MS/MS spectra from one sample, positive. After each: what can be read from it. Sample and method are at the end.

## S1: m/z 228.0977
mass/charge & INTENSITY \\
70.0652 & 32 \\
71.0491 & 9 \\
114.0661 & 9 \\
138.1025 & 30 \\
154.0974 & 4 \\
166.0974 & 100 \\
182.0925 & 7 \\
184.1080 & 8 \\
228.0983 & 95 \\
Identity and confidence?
Ion C9H14N3O4+, likely [M+H]+ of C9H13N3O4; structure open. Observed at 3.0 min.
Peak formulas, by exact mass: 70.0652: C4H8N+ (loss of C5H6N2O4); 71.0491: C4H7O+ (loss of C5H7N3O3); 114.0661: C4H8N3O+ (loss of C5H6O3); 138.1025: C7H12N3+ (loss of C2H2O4); 154.0974: C7H12N3O+ (loss of C2H2O3); 166.0974: C8H12N3O+ (loss of CH2O3); 182.0925: C8H12N3O2+ (loss of CH2O2); 184.1080: C8H14N3O2+ (loss of CO2); 228.0983: C9H14N3O4+ precursor

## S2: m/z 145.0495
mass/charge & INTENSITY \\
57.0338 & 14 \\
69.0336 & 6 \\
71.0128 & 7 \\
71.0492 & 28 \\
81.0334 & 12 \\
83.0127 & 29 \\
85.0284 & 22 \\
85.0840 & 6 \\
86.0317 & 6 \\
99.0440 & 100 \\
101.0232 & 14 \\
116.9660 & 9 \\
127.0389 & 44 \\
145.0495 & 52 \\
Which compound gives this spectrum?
Level 3: related to the [M+H-H2O]+ ion of Monomethyl glutaric acid, COC(=O)CCCC(=O)O, with +O (+15.9949 Da). That gives C6H9O4+. Treat the relationship as a lead only. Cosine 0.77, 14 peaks. Observed at 3.2 min.
Peak formulas, by exact mass: 57.0338: C3H5O+ (loss of C3H4O3); 69.0336: C4H5O+ (loss of C2H4O3); 71.0128: C3H3O2+ (loss of C3H6O2); 71.0492: C4H7O+ (loss of C2H2O3); 81.0334: C5H5O+ (loss of CH2O2 + H2O); 85.0284: C4H5O2+ (loss of C2H4O2); 99.0440: C5H7O2+ (loss of CH2O2); 101.0232: C4H5O3+ (loss of C2H4O); 127.0389: C6H7O3+ (loss of H2O); 145.0495: C6H9O4+ precursor

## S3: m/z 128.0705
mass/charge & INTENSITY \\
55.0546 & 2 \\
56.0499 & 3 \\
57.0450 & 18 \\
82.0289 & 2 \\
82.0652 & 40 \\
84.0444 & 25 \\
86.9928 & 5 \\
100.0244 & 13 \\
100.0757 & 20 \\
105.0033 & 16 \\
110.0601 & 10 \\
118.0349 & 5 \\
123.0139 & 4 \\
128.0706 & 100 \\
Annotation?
Composition C6H10NO2+; not identified further. Observed at 3.1 min.
Peak formulas, by exact mass: 55.0546: C4H7+ (loss of C2H3NO2); 56.0499: C3H6N+ (loss of C3H4O2); 82.0289: C4H4NO+ (loss of C2H6O); 82.0652: C5H8N+ (loss of CH2O2); 84.0444: C4H6NO+ (loss of C2H4O); 100.0757: C5H10NO+ (loss of CO); 110.0601: C6H8NO+ (loss of H2O); 128.0706: C6H10NO2+ precursor

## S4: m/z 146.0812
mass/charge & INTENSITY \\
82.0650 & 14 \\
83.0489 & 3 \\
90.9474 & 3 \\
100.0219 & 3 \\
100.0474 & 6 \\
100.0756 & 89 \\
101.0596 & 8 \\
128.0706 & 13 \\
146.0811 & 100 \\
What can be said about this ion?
Composition C6H12NO3+; not identified further. Likely class: Carboxylic acids and derivatives. Observed at 3.2 min.
Peak formulas, by exact mass: 82.0650: C5H8N+ (loss of CH2O2 + H2O); 100.0756: C5H10NO+ (loss of CH2O2); 101.0596: C5H9O2+ (loss of CH3NO); 128.0706: C6H10NO2+ (loss of H2O); 146.0811: C6H12NO3+ precursor

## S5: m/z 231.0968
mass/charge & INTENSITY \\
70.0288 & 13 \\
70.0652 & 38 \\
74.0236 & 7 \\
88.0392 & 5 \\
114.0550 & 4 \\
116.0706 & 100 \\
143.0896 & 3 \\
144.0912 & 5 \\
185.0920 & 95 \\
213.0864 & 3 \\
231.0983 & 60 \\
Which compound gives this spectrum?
Ion C9H15N2O5+, likely [M+H]+ of C9H14N2O5; structure open. Likely class: Carboxylic acids and derivatives. Observed at 3.1 min.
Peak formulas, by exact mass: 70.0288: C3H4NO+ (loss of C6H11NO4); 70.0652: C4H8N+ (loss of C5H7NO5); 74.0236: C2H4NO2+ (loss of C7H11NO3); 88.0392: C3H6NO2+ (loss of C6H9NO3); 116.0706: C5H10NO2+ (loss of C4H5NO3); 185.0920: C8H13N2O3+ (loss of CH2O2); 231.0983: C9H15N2O5+ precursor
Chance of each structure for C9H14N2O5 [M+H]+: Aspartyl-proline, NC(CC(=O)O)C(=O)N1CCCC1C(=O)O 0.16; NC(CC(=O)N1CCCC1C(=O)O)C(=O)O (in silico) 0.11; something else 0.73

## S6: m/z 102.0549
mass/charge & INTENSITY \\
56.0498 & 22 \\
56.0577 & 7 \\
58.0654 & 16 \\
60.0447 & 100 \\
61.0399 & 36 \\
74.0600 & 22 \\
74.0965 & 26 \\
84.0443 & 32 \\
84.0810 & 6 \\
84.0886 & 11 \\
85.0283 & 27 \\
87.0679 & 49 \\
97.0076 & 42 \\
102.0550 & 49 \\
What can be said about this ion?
Composition C4H8NO2+; not identified further. May be an in-source fragment. Observed at 3.1 min.
Peak formulas, by exact mass: 56.0498: C3H6N+ (loss of CH2O2); 58.0654: C3H8N+ (loss of CO2); 60.0447: C2H6NO+ (loss of C2H2O); 74.0600: C3H8NO+ (loss of CO); 84.0443: C4H6NO+ (loss of H2O); 85.0283: C4H5O2+ (loss of NH3); 102.0550: C4H8NO2+ precursor

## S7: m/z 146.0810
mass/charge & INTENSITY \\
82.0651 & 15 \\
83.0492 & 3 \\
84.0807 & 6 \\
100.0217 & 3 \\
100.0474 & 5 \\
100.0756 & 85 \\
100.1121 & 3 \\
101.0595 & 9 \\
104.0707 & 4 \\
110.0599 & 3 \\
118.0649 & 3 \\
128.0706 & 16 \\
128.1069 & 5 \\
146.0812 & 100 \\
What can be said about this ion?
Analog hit: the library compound | CC(O)CNC1(C(=O)O)CCCC1 | [M+H]+ | delta -42.0470 | -C3H6. Likely C6H11NO3, observed as [M+H]+. The formula is firmer than the structure. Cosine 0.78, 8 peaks. Observed at 3.1 min.
Peak formulas, by exact mass: 82.0651: C5H8N+ (loss of CH2O2 + H2O); 83.0492: C5H7O+ (loss of CH5NO2); 84.0807: C5H10N+ (loss of CH2O3); 100.0756: C5H10NO+ (loss of CH2O2); 110.0599: C6H8NO+ (loss of 2 H2O); 128.0706: C6H10NO2+ (loss of H2O); 146.0812: C6H12NO3+ precursor

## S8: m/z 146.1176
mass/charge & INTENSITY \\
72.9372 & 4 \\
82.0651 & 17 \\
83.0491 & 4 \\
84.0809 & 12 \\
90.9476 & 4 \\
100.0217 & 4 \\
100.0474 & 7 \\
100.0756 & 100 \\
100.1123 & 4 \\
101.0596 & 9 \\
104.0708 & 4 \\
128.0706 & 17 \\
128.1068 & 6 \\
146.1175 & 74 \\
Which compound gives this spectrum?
Composition C7H16NO2+; not identified further. Likely class: Carboxylic acids and derivatives. Observed at 3.1 min.
Peak formulas, by exact mass: 82.0651: C5H8N+ (loss of C2H8O2); 83.0491: C5H7O+ (loss of C2H9NO); 84.0809: C5H10N+ (loss of C2H6O2); 100.0756: C5H10NO+ (loss of C2H6O); 101.0596: C5H9O2+ (loss of C2H7N); 128.1068: C7H14NO+ (loss of H2O); 146.1175: C7H16NO2+ precursor

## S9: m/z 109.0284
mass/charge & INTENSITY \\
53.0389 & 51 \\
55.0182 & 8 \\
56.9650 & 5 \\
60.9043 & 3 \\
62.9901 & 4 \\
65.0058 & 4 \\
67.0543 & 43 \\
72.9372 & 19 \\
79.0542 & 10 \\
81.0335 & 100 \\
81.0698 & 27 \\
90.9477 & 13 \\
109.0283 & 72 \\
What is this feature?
Composition C6H5O2+; not identified further. Observed at 3.3 min.
Peak formulas, by exact mass: 53.0389: C4H5+ (loss of C2O2); 55.0182: C3H3O+ (loss of C3H2O); 81.0335: C5H5O+ (loss of CO); 109.0283: C6H5O2+ precursor
Chance of each structure: 1,4-benzoquinone, O=C1C=CC(=O)C=C1 as [M+H]+ 0.26; 1,2-Benzoquinone, O=C1C=CC=CC1=O as [M+H]+ 0.16; Pyrogallol, Oc1cccc(O)c1O as [M+H-H2O]+ 0.04; Hydroxyquinol, Oc1ccc(O)c(O)c1 as [M+H-H2O]+ 0.04; something else 0.50

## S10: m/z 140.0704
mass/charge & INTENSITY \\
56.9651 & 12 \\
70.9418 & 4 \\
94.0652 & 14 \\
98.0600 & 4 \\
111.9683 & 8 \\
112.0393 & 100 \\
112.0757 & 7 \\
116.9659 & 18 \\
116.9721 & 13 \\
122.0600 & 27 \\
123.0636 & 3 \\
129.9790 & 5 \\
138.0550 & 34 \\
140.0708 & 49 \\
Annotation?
Composition C7H10NO2+; not identified further. Observed at 3.2 min.
Peak formulas, by exact mass: 94.0652: C6H8N+ (loss of CH2O2); 112.0393: C5H6NO2+ (loss of C2H4); 112.0757: C6H10NO+ (loss of CO); 122.0600: C7H8NO+ (loss of H2O); 140.0708: C7H10NO2+ precursor

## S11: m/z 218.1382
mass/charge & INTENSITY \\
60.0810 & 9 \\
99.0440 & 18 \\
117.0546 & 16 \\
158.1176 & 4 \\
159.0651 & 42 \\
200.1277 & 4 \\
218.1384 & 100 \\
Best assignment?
Composition C10H20NO4+; not identified further. Observed at 3.3 min.
Peak formulas, by exact mass: 60.0810: C3H10N+ (loss of C7H10O4); 99.0440: C5H7O2+ (loss of C5H13NO2); 117.0546: C5H9O3+ (loss of C5H11NO); 158.1176: C8H16NO2+ (loss of C2H4O2); 159.0651: C7H11O4+ (loss of C3H9N); 200.1277: C10H18NO3+ (loss of H2O); 218.1384: C10H20NO4+ precursor

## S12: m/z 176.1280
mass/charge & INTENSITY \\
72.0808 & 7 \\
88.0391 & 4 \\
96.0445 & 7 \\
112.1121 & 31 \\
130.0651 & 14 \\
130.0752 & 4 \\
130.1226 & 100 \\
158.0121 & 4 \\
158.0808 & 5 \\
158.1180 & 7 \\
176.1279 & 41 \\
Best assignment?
Ion C8H18NO3+, likely [M+H]+ of C8H17NO3; structure open. Likely class: Carboxylic acids and derivatives. Observed at 3.3 min.
Peak formulas, by exact mass: 72.0808: C4H10N+ (loss of C4H8O3); 96.0445: C5H6NO+ (loss of C3H12O2); 112.1121: C7H14N+ (loss of CH2O2 + H2O); 130.1226: C7H16NO+ (loss of CH2O2); 158.1180: C8H16NO2+ (loss of H2O); 176.1279: C8H18NO3+ precursor
Chance of each structure for C8H17NO3 [M+H]+: 2-(1-hydroxypropan-2-ylamino)-3-methylbutanoic acid, CC(CO)NC(C(=O)O)C(C)C 0.29; something else 0.71

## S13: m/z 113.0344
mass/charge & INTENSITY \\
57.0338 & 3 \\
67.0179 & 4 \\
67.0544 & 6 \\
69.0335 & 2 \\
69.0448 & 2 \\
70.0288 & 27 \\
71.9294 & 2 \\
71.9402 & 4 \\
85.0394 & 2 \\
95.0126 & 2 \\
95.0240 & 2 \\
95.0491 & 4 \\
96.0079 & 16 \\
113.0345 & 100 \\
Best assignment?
C4H4N2O2, [M+H]+: Uracil or an isomer (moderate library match). O=c1cc[nH]c(=O)[nH]1. Belongs to Diazines. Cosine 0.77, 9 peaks. Observed at 3.2 min.
Peak formulas, by exact mass: 69.0448: C3H5N2+ (loss of CO2); 70.0288: C3H4NO+ (loss of HNCO); 95.0240: C4H3N2O+ (loss of H2O); 96.0079: C4H2NO2+ (loss of NH3); 113.0345: C4H5N2O2+ precursor

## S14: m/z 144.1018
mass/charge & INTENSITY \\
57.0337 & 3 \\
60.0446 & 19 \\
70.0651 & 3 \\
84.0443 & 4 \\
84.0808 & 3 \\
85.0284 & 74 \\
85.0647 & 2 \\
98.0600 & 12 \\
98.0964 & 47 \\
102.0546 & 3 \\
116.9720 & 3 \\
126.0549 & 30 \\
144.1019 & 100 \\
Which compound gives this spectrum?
Composition C7H14NO2+; not identified further. Observed at 3.0 min.
Peak formulas, by exact mass: 57.0337: C3H5O+ (loss of C4H9NO); 60.0446: C2H6NO+ (loss of C5H8O); 84.0443: C4H6NO+ (loss of C3H8O); 84.0808: C5H10N+ (loss of C2H4O2); 85.0284: C4H5O2+ (loss of C3H9N); 98.0600: C5H8NO+ (loss of C2H6O); 98.0964: C6H12N+ (loss of CH2O2); 144.1019: C7H14NO2+ precursor

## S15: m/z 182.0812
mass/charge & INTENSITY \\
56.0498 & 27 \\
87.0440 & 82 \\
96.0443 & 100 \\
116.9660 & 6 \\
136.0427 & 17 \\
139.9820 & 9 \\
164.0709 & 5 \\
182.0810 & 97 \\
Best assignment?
Composition C9H12NO3+; not identified further. Observed at 3.2 min.
Peak formulas, by exact mass: 56.0498: C3H6N+ (loss of C6H6O3); 87.0440: C4H7O2+ (loss of C5H5NO); 96.0443: C5H6NO+ (loss of C4H6O2); 164.0709: C9H10NO2+ (loss of H2O); 182.0810: C9H12NO3+ precursor
Chance of each structure for C9H11NO3 [M+H]+: 4-(4-oxo-1-pyridinyl)butanoic acid, O=C(O)CCCn1ccc(=O)cc1 0.37; O=C([O-])CCC[n+]1cccc(O)c1 (in silico) 0.03; something else 0.60

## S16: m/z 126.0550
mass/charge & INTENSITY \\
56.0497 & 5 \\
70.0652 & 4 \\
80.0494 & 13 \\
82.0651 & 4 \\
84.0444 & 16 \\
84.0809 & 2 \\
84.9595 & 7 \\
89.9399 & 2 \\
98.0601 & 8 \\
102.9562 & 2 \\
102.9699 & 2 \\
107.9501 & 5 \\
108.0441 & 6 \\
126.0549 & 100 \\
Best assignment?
Composition C6H8NO2+; not identified further. Observed at 3.2 min.
Peak formulas, by exact mass: 56.0497: C3H6N+ (loss of C3H2O2); 70.0652: C4H8N+ (loss of C2O2); 80.0494: C5H6N+ (loss of CH2O2); 82.0651: C5H8N+ (loss of CO2); 84.0444: C4H6NO+ (loss of C2H2O); 98.0601: C5H8NO+ (loss of CO); 108.0441: C6H6NO+ (loss of H2O); 126.0549: C6H8NO2+ precursor

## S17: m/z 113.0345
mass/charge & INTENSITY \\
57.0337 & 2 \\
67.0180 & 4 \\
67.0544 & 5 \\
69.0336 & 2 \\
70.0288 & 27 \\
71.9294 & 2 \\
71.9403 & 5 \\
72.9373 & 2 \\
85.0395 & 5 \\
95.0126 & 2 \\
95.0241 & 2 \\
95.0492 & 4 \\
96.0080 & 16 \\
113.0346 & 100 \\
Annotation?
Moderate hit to Uracil, O=c1[nH]ccc(=O)[nH]1; C4H4N2O2 as [M+H]+. The formula is firmer than the structure. Compound class: Diazines. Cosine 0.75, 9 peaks. Observed at 3.1 min.
Peak formulas, by exact mass: 70.0288: C3H4NO+ (loss of HNCO); 95.0241: C4H3N2O+ (loss of H2O); 96.0080: C4H2NO2+ (loss of NH3); 113.0346: C4H5N2O2+ precursor

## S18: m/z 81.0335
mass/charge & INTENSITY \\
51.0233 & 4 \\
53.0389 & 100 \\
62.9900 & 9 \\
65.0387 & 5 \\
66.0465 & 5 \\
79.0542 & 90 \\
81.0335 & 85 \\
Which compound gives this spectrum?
Composition C5H5O+; not identified further. May be an in-source fragment. Observed at 3.3 min.
Peak formulas, by exact mass: 51.0233: C4H3+ (loss of CH2O); 53.0389: C4H5+ (loss of CO); 81.0335: C5H5O+ precursor

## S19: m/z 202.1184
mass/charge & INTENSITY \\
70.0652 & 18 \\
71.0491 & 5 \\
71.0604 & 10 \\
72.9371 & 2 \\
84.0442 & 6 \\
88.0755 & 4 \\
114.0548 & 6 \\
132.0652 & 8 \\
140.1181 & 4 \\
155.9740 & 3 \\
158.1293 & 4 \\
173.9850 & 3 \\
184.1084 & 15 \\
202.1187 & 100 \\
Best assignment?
Ion C8H16N3O3+, likely [M+H]+ of C8H15N3O3; structure open. Observed at 3.2 min.
Peak formulas, by exact mass: 70.0652: C4H8N+ (loss of C4H8N2O3); 71.0491: C4H7O+ (loss of C4H9N3O2); 71.0604: C3H7N2+ (loss of C5H9NO3); 84.0442: C4H6NO+ (loss of C4H10N2O2); 88.0755: C4H10NO+ (loss of C4H6N2O2); 114.0548: C5H8NO2+ (loss of C3H8N2O); 132.0652: C5H10NO3+ (loss of C3H6N2); 140.1181: C7H14N3+ (loss of CH2O3); 158.1293: C7H16N3O+ (loss of CO2); 184.1084: C8H14N3O2+ (loss of H2O); 202.1187: C8H16N3O3+ precursor
Chance of each structure for C8H15N3O3 [M+H]+: 2-Oxo-5-(3,3-dimethylguanidine-1-yl)pentanoic acid, CN(C)C(N)=NCCCC(=O)C(=O)O 0.20; 5-(3,3'-dimethylguanidino)-2-oxopentanoate, CN=C(NC)NCCCC(=O)C(=O)O 0.09; something else 0.71

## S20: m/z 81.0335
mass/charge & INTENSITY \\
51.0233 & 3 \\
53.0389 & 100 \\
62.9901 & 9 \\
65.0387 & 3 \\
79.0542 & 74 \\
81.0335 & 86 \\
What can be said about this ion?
Composition C5H5O+; not identified further. Observed at 3.0 min.
Peak formulas, by exact mass: 53.0389: C4H5+ (loss of CO); 81.0335: C5H5O+ precursor

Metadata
Species: Homo sapiens
Sample: material: urine; treatment: nonsmokers; method: LC-MS/MS positive, data-dependent MS2 setting IE1
Project: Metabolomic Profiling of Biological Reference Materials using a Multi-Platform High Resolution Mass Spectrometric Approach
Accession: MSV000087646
